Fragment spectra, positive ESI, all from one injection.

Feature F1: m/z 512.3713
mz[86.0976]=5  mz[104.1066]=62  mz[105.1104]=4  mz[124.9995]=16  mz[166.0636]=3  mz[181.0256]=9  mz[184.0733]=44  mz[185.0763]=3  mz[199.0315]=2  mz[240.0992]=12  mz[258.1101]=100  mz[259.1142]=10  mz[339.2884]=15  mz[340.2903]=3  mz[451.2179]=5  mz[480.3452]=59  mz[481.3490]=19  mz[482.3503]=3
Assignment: Likely formula C25H54NO7P ([M+H]+, ion C25H55NO7P+). Class: Glycerophospholipids. It comes off at 7.1 min.
Peak formulas, by exact mass: 480.3452 C24H51NO6P+ (loss of CH4O) | 258.1101 C8H21NO6P+ | 240.0992 C8H19NO5P+ | 184.0733 C5H15NO4P+ | 181.0256 C5H10O5P+ | 124.9995 C2H6O4P+ | 104.1066 C5H14NO+
Chance of each structure for C25H54NO7P [M+H]+: 0.23 1-O-(2-methoxyhexadecyl)-glycerol-3-phosphocholine, CCCCCCCCCCCCCCC(COCC(O)COP(=O)([O-])OCC[N+](C)(C)C)OC | 0.13 CCCCCCCCCCCCCCCC(OC)OCC(O)COP(=O)([O-])OCC[N+](C)(C)C (in silico) | 0.64 something else

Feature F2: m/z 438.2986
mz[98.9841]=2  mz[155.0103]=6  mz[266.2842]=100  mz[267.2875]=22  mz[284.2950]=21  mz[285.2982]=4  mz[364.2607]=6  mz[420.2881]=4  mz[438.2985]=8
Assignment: Lipid LPE O-16:1 (C21H44NO6P, [M+H]+), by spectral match. Compound class: ether lysophosphatidylethanolamine. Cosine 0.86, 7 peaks. It comes off at 7.2 min.
Peak formulas, by exact mass: 438.2985 C21H45NO6P+ precursor | 420.2881 C21H43NO5P+ (loss of H2O) | 364.2607 C18H39NO4P+ (loss of C3H6O2) | 284.2950 C18H38NO+ | 266.2842 C18H36N+ | 155.0103 C3H8O5P+ | 98.9841 H4O4P+

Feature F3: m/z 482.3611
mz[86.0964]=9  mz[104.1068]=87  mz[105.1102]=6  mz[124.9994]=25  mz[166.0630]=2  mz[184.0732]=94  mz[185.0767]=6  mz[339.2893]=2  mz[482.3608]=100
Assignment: Composition C24H53NO6P+; not identified further. Class: Glycerophospholipids. It comes off at 7.2 min.
Peak formulas, by exact mass: 482.3608 C24H53NO6P+ precursor | 184.0732 C5H15NO4P+ | 124.9994 C2H6O4P+ | 104.1068 C5H14NO+ | 86.0964 C5H12N+

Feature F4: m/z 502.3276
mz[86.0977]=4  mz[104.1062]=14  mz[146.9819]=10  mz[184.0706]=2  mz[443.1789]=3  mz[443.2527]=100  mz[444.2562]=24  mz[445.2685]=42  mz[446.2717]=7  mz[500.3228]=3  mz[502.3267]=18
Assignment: Level 3: C24H50NO6P | [M+Na]+ | LPC O-16:1 or isomer. (ether lysophosphatidylcholine). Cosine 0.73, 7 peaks. It comes off at 7.2 min.
Peak formulas, by exact mass: 445.2685 C21H43NaO6P+ (loss of C3H7N) | 443.2527 C21H41NaO6P+ (loss of C3H9N) | 146.9819 C2H5NaO4P+ | 104.1062 C5H14NO+

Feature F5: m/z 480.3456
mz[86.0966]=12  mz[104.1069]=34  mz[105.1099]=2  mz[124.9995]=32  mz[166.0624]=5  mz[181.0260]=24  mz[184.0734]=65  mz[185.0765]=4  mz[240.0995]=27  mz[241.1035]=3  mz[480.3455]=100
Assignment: Composition C24H51NO6P+; not identified further. Class: Glycerophospholipids. It comes off at 7.3 min.
Peak formulas, by exact mass: 480.3455 C24H51NO6P+ precursor | 240.0995 C8H19NO5P+ | 184.0734 C5H15NO4P+ | 181.0260 C5H10O5P+ | 166.0624 C5H13NO3P+ | 124.9995 C2H6O4P+ | 104.1069 C5H14NO+ | 86.0966 C5H12N+

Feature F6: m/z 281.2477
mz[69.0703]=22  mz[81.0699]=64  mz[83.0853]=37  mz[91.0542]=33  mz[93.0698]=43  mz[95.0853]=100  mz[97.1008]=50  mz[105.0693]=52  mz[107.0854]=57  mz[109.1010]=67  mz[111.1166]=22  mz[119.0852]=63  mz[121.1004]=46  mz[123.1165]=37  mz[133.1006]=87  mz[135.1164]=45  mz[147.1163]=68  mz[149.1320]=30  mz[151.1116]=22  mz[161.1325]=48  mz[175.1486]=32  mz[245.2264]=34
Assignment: Composition C18H33O2+; not identified further. Class: Fatty Acyls. It comes off at 7.3 min.
Peak formulas, by exact mass: 245.2264 C18H29+ (loss of 2 H2O) | 151.1116 C10H15O+ | 149.1320 C11H17+ | 147.1163 C11H15+ | 135.1164 C10H15+ | 133.1006 C10H13+ | 123.1165 C9H15+ | 121.1004 C9H13+ | 119.0852 C9H11+ | 111.1166 C8H15+ | 109.1010 C8H13+ | 107.0854 C8H11+ | 105.0693 C8H9+ | 97.1008 C7H13+ | 95.0853 C7H11+ | 93.0698 C7H9+ | 91.0542 C7H7+ | 83.0853 C6H11+ | 81.0699 C6H9+ | 69.0703 C5H9+

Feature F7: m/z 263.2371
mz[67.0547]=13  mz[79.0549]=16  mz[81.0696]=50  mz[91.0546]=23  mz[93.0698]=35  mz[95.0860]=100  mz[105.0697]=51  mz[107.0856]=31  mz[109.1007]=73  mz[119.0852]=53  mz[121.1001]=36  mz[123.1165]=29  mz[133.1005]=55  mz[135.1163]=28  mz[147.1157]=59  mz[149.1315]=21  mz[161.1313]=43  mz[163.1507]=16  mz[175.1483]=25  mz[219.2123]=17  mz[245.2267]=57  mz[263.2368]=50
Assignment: Composition C18H31O+; not identified further. Class: Fatty Acyls. It comes off at 7.3 min.
Peak formulas, by exact mass: 263.2368 C18H31O+ precursor | 245.2267 C18H29+ (loss of H2O) | 175.1483 C13H19+ (loss of C5H12O) | 161.1313 C12H17+ | 149.1315 C11H17+ | 147.1157 C11H15+ | 135.1163 C10H15+ | 133.1005 C10H13+ | 123.1165 C9H15+ | 121.1001 C9H13+ | 119.0852 C9H11+ | 109.1007 C8H13+ | 107.0856 C8H11+ | 105.0697 C8H9+ | 95.0860 C7H11+ | 93.0698 C7H9+ | 91.0546 C7H7+ | 81.0696 C6H9+ | 79.0549 C6H7+ | 67.0547 C5H7+

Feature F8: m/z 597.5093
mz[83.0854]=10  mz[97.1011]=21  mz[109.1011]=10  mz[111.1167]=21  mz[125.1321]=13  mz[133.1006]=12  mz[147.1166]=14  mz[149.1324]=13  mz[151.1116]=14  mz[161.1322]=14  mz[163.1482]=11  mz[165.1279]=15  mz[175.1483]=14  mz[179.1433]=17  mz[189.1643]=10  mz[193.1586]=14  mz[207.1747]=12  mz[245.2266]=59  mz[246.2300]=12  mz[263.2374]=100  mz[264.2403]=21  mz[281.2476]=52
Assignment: Composition C36H69O6+; not identified further. Class: Fatty Acyls. It comes off at 7.3 min.
Peak formulas, by exact mass: 281.2476 C18H33O2+ | 263.2374 C18H31O+ | 245.2266 C18H29+ | 207.1747 C14H23O+ | 193.1586 C13H21O+ | 189.1643 C14H21+ | 179.1433 C12H19O+ | 175.1483 C13H19+ | 165.1279 C11H17O+ | 163.1482 C12H19+ | 161.1322 C12H17+ | 151.1116 C10H15O+ | 149.1324 C11H17+ | 147.1166 C11H15+ | 133.1006 C10H13+ | 125.1321 C9H17+ | 111.1167 C8H15+ | 109.1011 C8H13+ | 97.1011 C7H13+ | 83.0854 C6H11+

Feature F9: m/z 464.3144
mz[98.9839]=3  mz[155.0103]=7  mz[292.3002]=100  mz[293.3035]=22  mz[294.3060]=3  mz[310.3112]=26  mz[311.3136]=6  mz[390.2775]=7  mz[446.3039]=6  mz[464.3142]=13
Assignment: Likely formula C23H46NO6P ([M+H]+, ion C23H47NO6P+). Class: Glycerophospholipids. It comes off at 7.3 min.
Peak formulas, by exact mass: 464.3142 C23H47NO6P+ precursor | 446.3039 C23H45NO5P+ (loss of H2O) | 390.2775 C20H41NO4P+ (loss of C3H6O2) | 310.3112 C20H40NO+ | 292.3002 C20H38N+ | 155.0103 C3H8O5P+
Chance of each structure for C23H46NO6P [M+H]+: 0.14 CCCCCC=CCC=CCCCCCCCCNCCOP(=O)(O)OCC(O)CO (in silico) | 0.86 something else

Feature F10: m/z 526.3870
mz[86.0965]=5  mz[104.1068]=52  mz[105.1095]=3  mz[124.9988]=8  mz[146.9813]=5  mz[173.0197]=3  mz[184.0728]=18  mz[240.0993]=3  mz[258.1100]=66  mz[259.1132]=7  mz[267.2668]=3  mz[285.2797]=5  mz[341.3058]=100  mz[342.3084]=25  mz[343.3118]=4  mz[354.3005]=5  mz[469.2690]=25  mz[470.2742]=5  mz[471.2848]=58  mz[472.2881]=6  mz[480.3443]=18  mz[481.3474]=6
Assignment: Likely formula C26H56NO7P ([M+H]+, ion C26H57NO7P+). Class: Glycerophospholipids. It comes off at 7.4 min.
Peak formulas, by exact mass: 480.3443 C24H51NO6P+ (loss of C2H6O) | 341.3058 C21H41O3+ | 285.2797 C18H37O2+ | 258.1100 C8H21NO6P+ | 184.0728 C5H15NO4P+ | 124.9988 C2H6O4P+ | 104.1068 C5H14NO+ | 86.0965 C5H12N+
Chance of each structure for C26H56NO7P [M+H]+: 0.27 1-O-(1-hydroxyoctadecyl)-glycero-3-phosphocholine, CCCCCCCCCCCCCCCCCC(O)OCC(O)COP(=O)([O-])OCC[N+](C)(C)C | 0.06 CCCCCCCCCCCCCCCCC(OC)OCC(O)COP(=O)([O-])OCC[N+](C)(C)C (in silico) | 0.67 something else

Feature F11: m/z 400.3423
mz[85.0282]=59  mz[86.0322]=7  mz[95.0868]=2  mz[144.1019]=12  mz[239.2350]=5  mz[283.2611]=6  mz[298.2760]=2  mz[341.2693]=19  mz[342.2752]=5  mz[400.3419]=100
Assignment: [M+H]+ of CAR 16:0, C23H45NO4 (rule-based lipid annotation). It comes off at 7.4 min.
Peak formulas, by exact mass: 400.3419 C23H46NO4+ precursor | 341.2693 C20H37O4+ (loss of C3H9N) | 144.1019 C7H14NO2+ | 85.0282 C4H5O2+

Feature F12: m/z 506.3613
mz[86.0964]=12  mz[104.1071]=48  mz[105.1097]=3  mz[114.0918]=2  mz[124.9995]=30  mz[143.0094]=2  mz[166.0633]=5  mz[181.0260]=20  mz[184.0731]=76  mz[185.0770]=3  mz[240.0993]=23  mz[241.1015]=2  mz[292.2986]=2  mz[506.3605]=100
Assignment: Lipid LPC O-18:2 (C26H52NO6P, [M+H]+); chains and positions are not fixed. It comes off at 7.4 min.
Peak formulas, by exact mass: 506.3605 C26H53NO6P+ precursor | 240.0993 C8H19NO5P+ | 184.0731 C5H15NO4P+ | 181.0260 C5H10O5P+ | 166.0633 C5H13NO3P+ | 124.9995 C2H6O4P+ | 104.1071 C5H14NO+ | 86.0964 C5H12N+

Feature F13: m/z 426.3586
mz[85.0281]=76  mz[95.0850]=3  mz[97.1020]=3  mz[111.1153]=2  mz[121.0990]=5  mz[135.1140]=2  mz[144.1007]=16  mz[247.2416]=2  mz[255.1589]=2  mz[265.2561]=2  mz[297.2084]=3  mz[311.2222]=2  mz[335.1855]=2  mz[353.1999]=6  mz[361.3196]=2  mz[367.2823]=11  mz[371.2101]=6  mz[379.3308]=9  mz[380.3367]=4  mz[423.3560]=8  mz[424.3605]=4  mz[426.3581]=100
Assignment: [M+H]+ of CAR 18:1, C25H47NO4 (rule-based lipid annotation). It comes off at 7.6 min.
Peak formulas, by exact mass: 426.3581 C25H48NO4+ precursor | 367.2823 C22H39O4+ (loss of C3H9N) | 85.0281 C4H5O2+

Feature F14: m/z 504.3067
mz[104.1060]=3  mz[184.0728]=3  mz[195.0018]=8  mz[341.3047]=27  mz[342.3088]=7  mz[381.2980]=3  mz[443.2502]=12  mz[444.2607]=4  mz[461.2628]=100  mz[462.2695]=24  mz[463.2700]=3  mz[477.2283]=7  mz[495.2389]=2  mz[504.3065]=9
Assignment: Tentative: LPE 18:0 (C23H48NO7P, [M+Na]+). The spectrum gives chain length, not branching or attachment site. Class: lysophosphatidylethanolamine. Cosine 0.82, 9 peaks. It comes off at 7.6 min.
Peak formulas, by exact mass: 504.3065 C23H48NNaO7P+ precursor | 461.2628 C21H43NaO7P+ (loss of C2H5N) | 381.2980 C21H42NaO4+ | 341.3047 C21H41O3+ | 195.0018 C3H9NaO6P+ | 104.1060 C5H14NO+

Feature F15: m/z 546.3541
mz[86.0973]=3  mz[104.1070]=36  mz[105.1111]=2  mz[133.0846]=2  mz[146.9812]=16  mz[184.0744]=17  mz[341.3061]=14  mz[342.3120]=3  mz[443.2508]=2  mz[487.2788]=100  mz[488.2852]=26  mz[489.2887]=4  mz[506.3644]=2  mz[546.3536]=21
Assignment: C26H54NO7P, [M+Na]+: LPC 18:0 or an isomer (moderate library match). Compound class: lysophosphatidylcholine. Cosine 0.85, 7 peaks. It comes off at 7.7 min.
Peak formulas, by exact mass: 487.2788 C23H45NaO7P+ (loss of C3H9N) | 443.2508 C21H41NaO6P+ | 341.3061 C21H41O3+ | 146.9812 C2H5NaO4P+ | 104.1070 C5H14NO+

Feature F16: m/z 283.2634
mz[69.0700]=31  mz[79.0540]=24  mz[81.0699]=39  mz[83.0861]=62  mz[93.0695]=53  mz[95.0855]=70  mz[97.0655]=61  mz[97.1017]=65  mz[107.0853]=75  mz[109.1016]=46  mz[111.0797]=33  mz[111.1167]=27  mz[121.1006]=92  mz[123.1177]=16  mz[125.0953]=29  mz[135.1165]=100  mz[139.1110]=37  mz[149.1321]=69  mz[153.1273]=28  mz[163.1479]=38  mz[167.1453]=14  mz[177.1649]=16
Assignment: Composition C18H35O2+; not identified further. Class: Fatty Acyls. It comes off at 7.7 min.
Peak formulas, by exact mass: 153.1273 C10H17O+ | 149.1321 C11H17+ | 139.1110 C9H15O+ | 135.1165 C10H15+ | 125.0953 C8H13O+ | 121.1006 C9H13+ | 111.1167 C8H15+ | 111.0797 C7H11O+ | 109.1016 C8H13+ | 107.0853 C8H11+ | 97.1017 C7H13+ | 97.0655 C6H9O+ | 95.0855 C7H11+ | 93.0695 C7H9+ | 83.0861 C6H11+ | 81.0699 C6H9+ | 79.0540 C6H7+ | 69.0700 C5H9+

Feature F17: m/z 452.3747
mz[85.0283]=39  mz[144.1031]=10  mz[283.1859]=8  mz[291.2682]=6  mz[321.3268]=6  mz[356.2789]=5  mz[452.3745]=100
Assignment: Composition C27H50NO4+; not identified further. Class: Fatty Acyls. It comes off at 7.7 min.
Peak formulas, by exact mass: 452.3745 C27H50NO4+ precursor | 356.2789 C20H38NO4+ (loss of C7H12) | 291.2682 C20H35O+ | 85.0283 C4H5O2+

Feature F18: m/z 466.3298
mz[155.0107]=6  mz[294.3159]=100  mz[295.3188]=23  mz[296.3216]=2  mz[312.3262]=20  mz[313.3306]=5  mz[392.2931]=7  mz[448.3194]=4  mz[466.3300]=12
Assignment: Likely formula C23H48NO6P ([M+H]+, ion C23H49NO6P+). Class: Glycerophospholipids. It comes off at 7.8 min.
Peak formulas, by exact mass: 466.3300 C23H49NO6P+ precursor | 448.3194 C23H47NO5P+ (loss of H2O) | 392.2931 C20H43NO4P+ (loss of C3H6O2) | 312.3262 C20H42NO+ | 294.3159 C20H40N+ | 155.0107 C3H8O5P+
Chance of each structure for C23H48NO6P [M+H]+: 0.09 CCCCCCCCC=CCCCCCCCCNCCOP(=O)(O)OCC(O)CO (in silico) | 0.91 something else

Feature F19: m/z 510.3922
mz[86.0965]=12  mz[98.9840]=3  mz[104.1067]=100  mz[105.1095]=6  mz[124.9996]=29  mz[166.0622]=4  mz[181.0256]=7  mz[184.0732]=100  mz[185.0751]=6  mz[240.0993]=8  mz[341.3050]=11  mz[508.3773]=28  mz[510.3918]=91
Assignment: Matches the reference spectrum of LPC O-18:0: C26H56NO6P, ion [M+H]+. (ether lysophosphatidylcholine). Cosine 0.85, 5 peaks. It comes off at 7.8 min.
Peak formulas, by exact mass: 510.3918 C26H57NO6P+ precursor | 184.0732 C5H15NO4P+ | 124.9996 C2H6O4P+ | 104.1067 C5H14NO+ | 86.0965 C5H12N+

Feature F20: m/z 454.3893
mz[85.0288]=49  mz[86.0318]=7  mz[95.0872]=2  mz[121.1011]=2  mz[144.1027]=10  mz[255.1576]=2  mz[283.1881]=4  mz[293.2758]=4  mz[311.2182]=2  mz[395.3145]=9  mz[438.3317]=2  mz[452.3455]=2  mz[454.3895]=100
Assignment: Fragments are those of a acylcarnitine. Mass fits CAR 20:1, C27H51NO4, as [M+H]+. It comes off at 8.2 min.
Peak formulas, by exact mass: 454.3895 C27H52NO4+ precursor | 395.3145 C24H43O4+ (loss of C3H9N) | 255.1576 C14H23O4+ | 144.1027 C7H14NO2+ | 121.1011 C9H13+ | 85.0288 C4H5O2+

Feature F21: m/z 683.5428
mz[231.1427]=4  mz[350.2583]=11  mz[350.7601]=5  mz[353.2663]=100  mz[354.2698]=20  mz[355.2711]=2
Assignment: Composition C38H76NaO8+; not identified further. It comes off at 8.4 min.
Peak formulas, by exact mass: 353.2663 C19H38NaO4+

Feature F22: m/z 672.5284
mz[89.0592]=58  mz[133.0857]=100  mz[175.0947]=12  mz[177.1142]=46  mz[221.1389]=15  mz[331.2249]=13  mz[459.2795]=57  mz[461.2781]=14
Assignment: Composition C34H74NO11+; not identified further. Class: Organooxygen compounds. It comes off at 8.4 min.
Peak formulas, by exact mass: 459.2795 C20H43O11+ | 331.2249 C21H31O3+ | 221.1389 C10H21O5+ | 177.1142 C11H15NO+• | 133.0857 C6H13O3+ | 89.0592 C4H9O2+

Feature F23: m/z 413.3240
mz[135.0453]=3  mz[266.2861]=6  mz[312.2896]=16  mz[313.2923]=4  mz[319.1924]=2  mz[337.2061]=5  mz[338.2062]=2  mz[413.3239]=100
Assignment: Unassigned. It comes off at 8.6 min.

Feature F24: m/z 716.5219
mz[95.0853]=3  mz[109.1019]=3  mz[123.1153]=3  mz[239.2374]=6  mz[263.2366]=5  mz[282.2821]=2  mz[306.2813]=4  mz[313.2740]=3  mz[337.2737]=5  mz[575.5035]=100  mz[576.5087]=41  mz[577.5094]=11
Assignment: PE 34:2, C39H74NO8P, [M+H]+; phosphatidylethanolamine by its class-specific fragments. It comes off at 9.2 min.
Peak formulas, by exact mass: 575.5035 C37H67O4+ | 337.2737 C21H37O3+ | 263.2366 C18H31O+ | 239.2374 C16H31O+

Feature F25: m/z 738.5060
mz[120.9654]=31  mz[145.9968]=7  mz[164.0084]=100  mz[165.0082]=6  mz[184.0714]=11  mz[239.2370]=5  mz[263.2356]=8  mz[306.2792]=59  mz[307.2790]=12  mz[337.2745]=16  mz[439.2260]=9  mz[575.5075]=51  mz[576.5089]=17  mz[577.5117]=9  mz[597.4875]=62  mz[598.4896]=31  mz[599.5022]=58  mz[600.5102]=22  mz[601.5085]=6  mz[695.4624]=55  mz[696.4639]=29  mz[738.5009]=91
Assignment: Composition C39H74NNaO8P+; not identified further. Class: Glycerophospholipids. It comes off at 9.3 min.
Peak formulas, by exact mass: 738.5009 C39H74NNaO8P+ precursor | 695.4624 C37H69NaO8P+ (loss of C2H5N) | 599.5022 C37H68NaO4+ | 337.2745 C21H37O3+ | 306.2792 C20H36NO+ | 263.2356 C18H31O+ | 239.2370 C16H31O+ | 164.0084 C2H8NNaO4P+ | 145.9968 C2H6NNaO3P+

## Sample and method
Source given for the study: food metagenome
Instrument: maXis
Preparation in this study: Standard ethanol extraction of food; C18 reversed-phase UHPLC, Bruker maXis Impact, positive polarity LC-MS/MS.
Material: Pork_NS_as_to_cut_cooked_NS_as_to_fat_eaten
Extract: ethanol
Method: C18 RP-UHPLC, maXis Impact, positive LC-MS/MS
Project: GFOP - Food - Plate13 complex
Keywords: Global FoodOmics, GFOP, food, complex foods, metabolome, microbiome
